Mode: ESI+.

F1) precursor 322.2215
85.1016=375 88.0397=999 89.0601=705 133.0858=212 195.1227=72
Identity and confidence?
Ion formula C15H32NO6+; adduct and structure open. Likely class: Carboxylic acids and derivatives. Estimated probability 0.98. Observed at 17.6 min.
Annotated peaks: 85.1016 C6H13+; 88.0397 C3H6NO2+; 89.0601 C4H9O2+; 133.0858 C6H13O3+ (loss of C9H19NO3); 195.1227 C8H19O5+ (loss of C7H13NO)

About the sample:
Source given for the study: environmental samples
Sample: method: carboxylic derivatization
Dataset: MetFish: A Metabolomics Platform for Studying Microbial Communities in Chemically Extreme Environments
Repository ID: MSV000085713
